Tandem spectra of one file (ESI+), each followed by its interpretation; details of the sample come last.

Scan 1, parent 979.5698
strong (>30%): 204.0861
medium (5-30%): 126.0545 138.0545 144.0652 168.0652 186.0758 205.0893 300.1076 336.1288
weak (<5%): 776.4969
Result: Level 3: related to the [M+H]+ ion of Sarasinoside N, CC(=O)NC1C(OC2COC(OC3CCC4(C)C5=C(CCC4C3(C)C)C3CCC(C(C)CC(=O)C=C(C)C)C3(C)CC5)C(OC3OC(CO)C(O)C(O)C3NC(C)=O)C2O)OC(CO)C(O)C1O, with +CH2 (+14.0157 Da). (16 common, 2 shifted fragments) Formula C51H82N2O16, [M+H]+. Probably one more CH2 (methylated form or homolog); the site is not known. RT = 8.7 min.
Annotated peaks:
m/z 336.1288 C13H22NO9+
m/z 300.1076 C13H18NO7+
m/z 204.0861 C8H14NO5+
m/z 186.0758 C8H12NO4+
m/z 168.0652 C8H10NO3+
m/z 144.0652 C6H10NO3+
m/z 138.0545 C7H8NO2+
m/z 126.0545 C6H8NO2+

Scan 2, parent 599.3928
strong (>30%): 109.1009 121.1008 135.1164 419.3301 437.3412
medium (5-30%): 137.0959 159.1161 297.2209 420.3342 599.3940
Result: Composition C36H55O7+; not identified further. Estimated probability 0.98. RT = 8.6 min.
Annotated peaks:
m/z 599.3940 precursor
m/z 437.3412 C30H45O2+ (loss of C6H10O5)
m/z 419.3301 C30H43O+ (loss of C6H12O6)
m/z 297.2209 C21H29O+
m/z 159.1161 C12H15+
m/z 137.0959 C9H13O+
m/z 135.1164 C10H15+
m/z 121.1008 C9H13+
m/z 109.1009 C8H13+

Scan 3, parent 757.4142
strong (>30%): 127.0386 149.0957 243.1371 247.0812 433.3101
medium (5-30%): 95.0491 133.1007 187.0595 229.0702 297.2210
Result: Composition C42H61O12+; not identified further. Estimated probability 0.93. RT = 8.9 min.
Annotated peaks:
m/z 433.3101 C30H41O2+
m/z 297.2210 C21H29O+
m/z 247.0812 C10H15O7+
m/z 243.1371 C16H19O2+
m/z 229.0702 C10H13O6+
m/z 187.0595 C8H11O5+
m/z 149.0957 C10H13O+
m/z 133.1007 C10H13+
m/z 127.0386 C6H7O3+
m/z 95.0491 C6H7O+

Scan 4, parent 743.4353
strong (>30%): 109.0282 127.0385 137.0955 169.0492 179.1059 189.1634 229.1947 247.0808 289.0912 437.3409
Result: Composition C42H63O11+; not identified further. Estimated probability 0.93. RT = 9.0 min.
Annotated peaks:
m/z 437.3409 C30H45O2+
m/z 289.0912 C12H17O8+
m/z 247.0808 C10H15O7+
m/z 229.1947 C17H25+
m/z 189.1634 C14H21+
m/z 179.1059 C11H15O2+
m/z 169.0492 C8H9O4+
m/z 137.0955 C9H13O+
m/z 127.0385 C6H7O3+
m/z 109.0282 C6H5O2+

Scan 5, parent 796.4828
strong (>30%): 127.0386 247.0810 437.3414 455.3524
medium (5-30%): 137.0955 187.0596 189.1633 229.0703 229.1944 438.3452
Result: C42H70NO13+; most likely C42H66O13 as [M+NH4]+. No structure assigned. Class: Prenol lipids. Estimated probability 0.98. RT = 8.4 min.
Annotated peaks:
m/z 455.3524 C30H47O3+
m/z 437.3414 C30H45O2+
m/z 247.0810 C10H15O7+
m/z 229.1944 C17H25+
m/z 229.0703 C10H13O6+
m/z 189.1633 C14H21+
m/z 187.0596 C8H11O5+
m/z 137.0955 C9H13O+
m/z 127.0386 C6H7O3+

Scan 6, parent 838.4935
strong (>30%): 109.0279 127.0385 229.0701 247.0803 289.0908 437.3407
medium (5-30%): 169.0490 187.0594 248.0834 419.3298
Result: C44H72NO14+; most likely C44H68O14 as [M+NH4]+. No structure assigned. Class: Prenol lipids. Estimated probability 0.96. RT = 9.2 min.
Annotated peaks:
m/z 437.3407 C30H45O2+
m/z 419.3298 C30H43O+
m/z 289.0908 C12H17O8+
m/z 247.0803 C10H15O7+
m/z 229.0701 C10H13O6+
m/z 187.0594 C8H11O5+
m/z 169.0490 C8H9O4+
m/z 127.0385 C6H7O3+
m/z 109.0279 C6H5O2+

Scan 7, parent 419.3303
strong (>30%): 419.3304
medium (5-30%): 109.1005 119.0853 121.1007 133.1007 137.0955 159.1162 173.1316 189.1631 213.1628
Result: Best ion formula, uncertain: C30H43O+. Estimated probability 0.76. RT = 9.7 min.
Annotated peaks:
m/z 419.3304 precursor
m/z 213.1628 C16H21+
m/z 189.1631 C14H21+
m/z 173.1316 C13H17+
m/z 159.1162 C12H15+
m/z 137.0955 C9H13O+
m/z 133.1007 C10H13+
m/z 121.1007 C9H13+
m/z 119.0853 C9H11+
m/z 109.1005 C8H13+

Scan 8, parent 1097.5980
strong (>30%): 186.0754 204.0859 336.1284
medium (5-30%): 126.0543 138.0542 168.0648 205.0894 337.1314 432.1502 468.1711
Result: Composition C55H89N2O20+; not identified further. Class: Organooxygen compounds. Estimated probability 0.91. RT = 8.3 min.
Annotated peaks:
m/z 432.1502 C18H26NO11+
m/z 336.1284 C13H22NO9+
m/z 204.0859 C8H14NO5+
m/z 186.0754 C8H12NO4+
m/z 168.0648 C8H10NO3+
m/z 138.0542 C7H8NO2+
m/z 126.0543 C6H8NO2+

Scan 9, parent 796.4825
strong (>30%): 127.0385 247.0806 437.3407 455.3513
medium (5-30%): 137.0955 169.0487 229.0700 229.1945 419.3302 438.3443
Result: C42H70NO13+; most likely C42H66O13 as [M+NH4]+. No structure assigned. Class: Prenol lipids. Estimated probability 0.98. RT = 9.0 min.
Annotated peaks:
m/z 455.3513 C30H47O3+
m/z 437.3407 C30H45O2+
m/z 419.3302 C30H43O+
m/z 247.0806 C10H15O7+
m/z 229.1945 C17H25+
m/z 229.0700 C10H13O6+
m/z 169.0487 C8H9O4+
m/z 137.0955 C9H13O+
m/z 127.0385 C6H7O3+

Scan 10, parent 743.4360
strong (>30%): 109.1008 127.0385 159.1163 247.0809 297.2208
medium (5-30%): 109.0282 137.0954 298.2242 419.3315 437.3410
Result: Composition C42H63O11+; not identified further. Estimated probability 0.93. RT = 8.4 min.
Annotated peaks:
m/z 437.3410 C30H45O2+
m/z 419.3315 C30H43O+
m/z 297.2208 C21H29O+
m/z 247.0809 C10H15O7+
m/z 159.1163 C12H15+
m/z 137.0954 C9H13O+
m/z 127.0385 C6H7O3+
m/z 109.1008 C8H13+
m/z 109.0282 C6H5O2+

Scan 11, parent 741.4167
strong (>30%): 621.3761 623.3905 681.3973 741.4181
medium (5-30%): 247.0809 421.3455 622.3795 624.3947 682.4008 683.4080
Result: C40H62NaO11+; most likely C40H62O11 as [M+Na]+. No structure assigned. Estimated probability 0.98. RT = 9.6 min.
Ranked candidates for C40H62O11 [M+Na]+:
Pouoside I, C=C1CCC(OC2OC(CO)C(O)C(O)C2O)C(C)(C)C1CCC(C)=CCC(C=C(C)C(CC1C(C)=CCC(=O)C1(C)C)OC(C)=O)OC(C)=O 13%
not listed 87%
Annotated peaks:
m/z 741.4181 precursor
m/z 247.0809 C10H15O7+

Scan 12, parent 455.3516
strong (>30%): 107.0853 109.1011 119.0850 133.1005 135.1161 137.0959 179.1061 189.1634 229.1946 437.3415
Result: Composition C30H47O3+; not identified further. Class: Prenol lipids. Estimated probability 1.00. RT = 8.3 min.
Annotated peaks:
m/z 437.3415 C30H45O2+ (loss of H2O)
m/z 229.1946 C17H25+
m/z 189.1634 C14H21+
m/z 179.1061 C11H15O2+
m/z 137.0959 C9H13O+
m/z 135.1161 C10H15+
m/z 133.1005 C10H13+
m/z 119.0850 C9H11+
m/z 109.1011 C8H13+
m/z 107.0853 C8H11+

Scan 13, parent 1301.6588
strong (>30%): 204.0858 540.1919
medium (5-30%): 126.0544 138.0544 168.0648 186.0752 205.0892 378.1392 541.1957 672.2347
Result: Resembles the [M+H]+ spectrum of Sarasinoside A1 (CC(=O)NC1C(OC2COC(OC3CCC4(C)C5=C(CCC4C3(C)C)C3CCC(C(C)CC(=O)C=C(C)C)C3(C)CC5)C(OC3OC(COC4OC(CO)C(O)C(O)C4OC4OC(CO)C(O)C(O)C4O)C(O)C(O)C3NC(C)=O)C2O)OC(CO)C(O)C1O, m/z 1289.6637); the precursor differs by +C. (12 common, 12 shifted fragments) That gives C63H100N2O26 ([M+H]+). RT = 8.3 min.
Annotated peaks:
m/z 378.1392 C15H24NO10+
m/z 204.0858 C8H14NO5+
m/z 186.0752 C8H12NO4+
m/z 168.0648 C8H10NO3+
m/z 138.0544 C7H8NO2+
m/z 126.0544 C6H8NO2+

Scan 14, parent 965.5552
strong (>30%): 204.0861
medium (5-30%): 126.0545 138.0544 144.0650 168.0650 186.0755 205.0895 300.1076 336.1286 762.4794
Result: Sarasinoside N, C50H80N2O16, [M+H]+, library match (level 2). SMILES CC(C)=CC(=O)CC(C)C1CCC2C3=C(CCC21C)C1(C)CCC(OC2OCC(OC4OC(CO)C(O)C(O)C4NC(C)=O)C(O)C2OC2OC(CO)C(O)C(O)C2NC(C)=O)C(C)(C)C1CC3 Regioisomers cannot be ruled out by MS2. Belongs to Lipids and lipid-like molecules > Prenol lipids. RT = 8.5 min.
Annotated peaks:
m/z 336.1286 C13H22NO9+
m/z 300.1076 C13H18NO7+
m/z 204.0861 C8H14NO5+
m/z 186.0755 C8H12NO4+
m/z 168.0650 C8H10NO3+
m/z 144.0650 C6H10NO3+
m/z 138.0544 C7H8NO2+
m/z 126.0545 C6H8NO2+

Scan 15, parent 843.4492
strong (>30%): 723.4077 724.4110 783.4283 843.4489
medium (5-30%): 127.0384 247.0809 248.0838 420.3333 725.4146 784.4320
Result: C44H68NaO14+; most likely C44H68O14 as [M+Na]+. No structure assigned. Class: Prenol lipids. Estimated probability 0.96. RT = 9.4 min.
Ranked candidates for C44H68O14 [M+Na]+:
pouoside D, CC(=O)OC(C=C(C)C(CC1C(C)=CCC(=O)C1(C)C)OC(C)=O)CC=C(C)CCC1C(C)(OC(C)=O)CCC(OC2OC(CO)C(O)C(O)C2OC(C)=O)C1(C)C 13%
not listed 87%
Annotated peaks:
m/z 843.4489 precursor
m/z 247.0809 C10H15O7+
m/z 127.0384 C6H7O3+

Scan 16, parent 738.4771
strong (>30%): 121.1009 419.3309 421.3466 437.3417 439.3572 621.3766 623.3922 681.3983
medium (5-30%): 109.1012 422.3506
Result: C40H68NO11+; most likely C40H64O11 as [M+NH4]+. No structure assigned. Estimated probability 0.98. RT = 9.5 min.
Annotated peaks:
m/z 623.3922 C38H55O7+ (loss of C2H13NO4)
m/z 621.3766 C38H53O7+ (loss of C2H15NO4)
m/z 439.3572 C30H47O2+
m/z 437.3417 C30H45O2+
m/z 421.3466 C30H45O+
m/z 121.1009 C9H13+
m/z 109.1012 C8H13+

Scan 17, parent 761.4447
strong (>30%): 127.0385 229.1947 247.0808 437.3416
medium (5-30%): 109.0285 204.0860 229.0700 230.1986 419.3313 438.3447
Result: C42H65O12+; most likely C42H64O12 as [M+H]+. No structure assigned. Class: Prenol lipids. Estimated probability 0.93. RT = 9.7 min.
Annotated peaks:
m/z 437.3416 C30H45O2+
m/z 419.3313 C30H43O+
m/z 247.0808 C10H15O7+
m/z 229.1947 C17H25+
m/z 229.0700 C10H13O6+
m/z 127.0385 C6H7O3+
m/z 109.0285 C6H5O2+

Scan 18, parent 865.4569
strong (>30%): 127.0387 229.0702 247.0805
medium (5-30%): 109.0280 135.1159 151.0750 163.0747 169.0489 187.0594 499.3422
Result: C45H69O16+; most likely C45H68O16 as [M+H]+. No structure assigned. Estimated probability 0.91. RT = 9.2 min.
Annotated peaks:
m/z 499.3422 C31H47O5+
m/z 247.0805 C10H15O7+
m/z 229.0702 C10H13O6+
m/z 187.0594 C8H11O5+
m/z 169.0489 C8H9O4+
m/z 163.0747 C10H11O2+
m/z 151.0750 C9H11O2+
m/z 135.1159 C10H15+
m/z 127.0387 C6H7O3+
m/z 109.0280 C6H5O2+

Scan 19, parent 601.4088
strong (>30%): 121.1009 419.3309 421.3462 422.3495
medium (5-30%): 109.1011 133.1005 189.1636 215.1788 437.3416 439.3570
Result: Composition C36H57O7+; not identified further. Estimated probability 0.99. RT = 9.6 min.
Annotated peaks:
m/z 439.3570 C30H47O2+ (loss of C6H10O5)
m/z 437.3416 C30H45O2+ (loss of C6H12O5)
m/z 421.3462 C30H45O+ (loss of C6H12O6)
m/z 419.3309 C30H43O+ (loss of C6H14O6)
m/z 215.1788 C16H23+
m/z 189.1636 C14H21+
m/z 133.1005 C10H13+
m/z 121.1009 C9H13+
m/z 109.1011 C8H13+

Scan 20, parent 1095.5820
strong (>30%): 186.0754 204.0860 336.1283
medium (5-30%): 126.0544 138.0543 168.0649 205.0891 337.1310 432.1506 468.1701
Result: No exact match. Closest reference: Sarasinoside C1, CC(=O)NC1C(OC2C(OC3CCC4(C)C5=C(CCC4C3(C)C)C3CCC(C(C)CC(=O)C=C(C)C)C3(C)CC5)OCC(OC3OC(CO)C(O)C(O)C3[NH2+]C(C)=O)C2O)OC(COC2OCC(O)C(O)C2O)C(O)C1O ([M]+ 1097.6003), shifted by -2.0157 (-H2). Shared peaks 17, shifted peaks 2. That gives C55H87N2O20+. RT = 8.1 min.
Annotated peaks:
m/z 432.1506 C18H26NO11+
m/z 336.1283 C13H22NO9+
m/z 204.0860 C8H14NO5+
m/z 186.0754 C8H12NO4+
m/z 168.0649 C8H10NO3+
m/z 138.0543 C7H8NO2+
m/z 126.0544 C6H8NO2+

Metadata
Organism: Melophlus (sponge)
Method: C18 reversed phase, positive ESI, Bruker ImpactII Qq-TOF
Material: frozen sponge tissue
Setting: Guam
Extract: dichloromethane-methanol (1:1)
Project: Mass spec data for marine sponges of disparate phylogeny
